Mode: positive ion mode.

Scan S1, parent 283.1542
265.1436=100 (C15H21O4+ (loss of H2O))
107.0856=89 (C8H11+)
81.0701=81 (C6H9+)
109.0649=76 (C7H9O+)
205.1224=70 (C13H17O2+ (loss of C2H6O3))
247.1330=67 (C15H19O3+ (loss of 2 H2O))
219.1382=66 (C14H19O2+ (loss of CH2O2 + H2O))
109.1013=66 (C8H13+)
93.0700=66 (C7H9+)
145.1012=65
223.1318=62
163.1117=61 (C11H15O+)
95.0856=60 (C7H11+)
159.1170=58 (C12H15+)
Identity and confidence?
The ion is C15H23O5+. Observed at 6.9 min.

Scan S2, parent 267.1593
151.0754=100 (C9H11O2+)
267.1587=88 (C15H23O4+ (precursor))
249.1486=62 (C15H21O3+ (loss of H2O))
193.0860=53 (C11H13O3+ (loss of C4H10O))
189.1274=38 (C13H17O+ (loss of C2H6O3))
211.0965=27 (C11H15O4+ (loss of C4H8))
231.1382=17 (C15H19O2+ (loss of 2 H2O))
121.1012=12
119.0855=11 (C9H11+)
81.0701=11 (C6H9+)
123.0804=11
107.0855=11 (C8H11+)
207.1379=10 (C13H19O2+ (loss of C2H4O2))
95.0856=10 (C7H11+)
Identity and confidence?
C15H23O4+; most likely C15H22O4 as [M+H]+. No structure assigned. Observed at 6.9 min.

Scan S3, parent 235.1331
123.0441=100 (C7H7O2+)
151.0754=97 (C9H11O2+ (loss of C5H8O))
235.1329=91 (C14H19O3+ (precursor))
189.1273=59 (C13H17O+ (loss of CH2O2))
175.1118=50 (C12H15O+ (loss of C2H4O2))
217.1223=48 (C14H17O2+ (loss of H2O))
193.1223=47 (C12H17O2+ (loss of C2H2O))
135.0804=45
159.0806=40 (C11H11O+ (loss of C3H8O2))
119.0856=38 (C9H11+)
107.0855=36 (C8H11+)
133.1011=36
105.0699=35 (C8H9+)
137.0598=34 (C8H9O2+ (loss of C6H10O))
Identity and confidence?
The ion is C14H19O3+. Observed at 6.9 min.

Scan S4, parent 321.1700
321.1687=100 (C18H25O5+ (precursor))
303.1593=56 (C18H23O4+ (loss of H2O))
285.1487=30 (C18H21O3+ (loss of 2 H2O))
261.1485=29 (C16H21O3+ (loss of C2H4O2))
107.0856=27 (C8H11+)
257.1537=26 (C17H21O2+ (loss of CH2O2 + H2O))
109.1012=25 (C8H13+)
109.0648=24 (C7H9O+)
119.0855=24 (C9H11+)
161.0962=23 (C11H13O+)
121.1012=23
125.0597=23 (C7H9O2+)
95.0855=22 (C7H11+)
145.1011=21
Annotation?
C18H25O5+; most likely C18H24O5 as [M+H]+. No structure assigned. Observed at 6.9 min.

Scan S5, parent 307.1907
151.0754=100 (C9H11O2+)
307.1905=50 (C18H27O4+ (precursor))
189.1274=49 (C13H17O+)
207.1380=44 (C13H19O2+)
289.1800=42 (C18H25O3+ (loss of H2O))
271.1695=37 (C18H23O2+ (loss of 2 H2O))
83.0493=33 (C5H7O+)
109.0649=32 (C7H9O+)
123.0804=28
107.0855=24 (C8H11+)
109.1012=22 (C8H13+)
135.0804=21
95.0855=20 (C7H11+)
99.0441=20 (C5H7O2+)
Identity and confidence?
The ion is C18H27O4+. Observed at 6.9 min.

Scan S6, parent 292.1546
192.1382=100 (C12H18NO+)
91.0543=69 (C7H7+)
157.1013=50 (C12H13+)
274.1440=41 (C16H20NO3+ (loss of H2O))
175.1118=38 (C12H15O+)
101.0234=26 (C4H5O3+)
129.0698=22 (C10H9+)
292.1556=18 (C16H22NO4+ (precursor))
174.1275=14 (C12H16N+)
100.0393=12 (C4H6NO2+)
133.0648=10 (C9H9O+)
117.0699=9 (C9H9+)
105.0699=7 (C8H9+)
219.1210=7
Which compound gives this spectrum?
C16H22NO4+; most likely C16H21NO4 as [M+H]+. No structure assigned. Observed at 7.0 min.

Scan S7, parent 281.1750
151.0753=100 (C9H11O2+)
263.1642=97 (C16H23O3+ (loss of H2O))
281.1736=93 (C16H25O4+ (precursor))
263.0894=81
245.1535=73 (C16H21O2+ (loss of 2 H2O))
193.0858=68 (C11H13O3+ (loss of C5H12O))
249.1486=59 (C15H21O3+ (loss of CH4O))
189.1273=58 (C13H17O+ (loss of C3H8O3))
207.1015=53 (C12H15O3+ (loss of C4H10O))
119.0855=50 (C9H11+)
121.1011=49
107.0855=47 (C8H11+)
231.1377=41 (C15H19O2+ (loss of CH6O2))
99.0440=41 (C5H7O2+)
Best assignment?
The ion is C16H25O4+. Observed at 7.0 min.

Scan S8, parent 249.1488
249.1487=100 (C15H21O3+ (precursor))
231.1376=75 (C15H19O2+ (loss of H2O))
213.1274=73 (C15H17O+ (loss of 2 H2O))
147.1168=64 (C11H15+)
126.0913=58
193.0859=47 (C11H13O3+ (loss of C4H8))
96.0808=47
119.0855=44 (C9H11+)
95.0492=41 (C6H7O+)
157.1013=38 (C12H13+ (loss of C3H8O3))
189.1274=38 (C13H17O+ (loss of C2H4O2))
145.1012=36
105.0699=36 (C8H9+)
133.1012=34
Which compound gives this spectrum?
C15H21O3+; most likely C15H20O3 as [M+H]+. No structure assigned. Observed at 7.0 min.
Ranked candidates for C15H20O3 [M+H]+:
- parthenolide, C=C1C(=O)OC2C1CCC(C)=CCCC1(C)OC21, p=0.16
- Tamaulipin A, C=C1C(=O)OC2C=C(C)CC(O)C=C(C)CCC12, p=0.03
- other, p=0.81

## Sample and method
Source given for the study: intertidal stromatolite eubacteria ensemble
Acquired on: Q Exactive
Preparation in this study: Water filtered, solid-phase extracted (PPL), eluted with methanol; reverse-phase C18 LC-MS on Q Exactive, positive electrospray.
Material: pool water (dissolved organic matter)
Setting: stromatolite barrage pool
Site: S7
Method: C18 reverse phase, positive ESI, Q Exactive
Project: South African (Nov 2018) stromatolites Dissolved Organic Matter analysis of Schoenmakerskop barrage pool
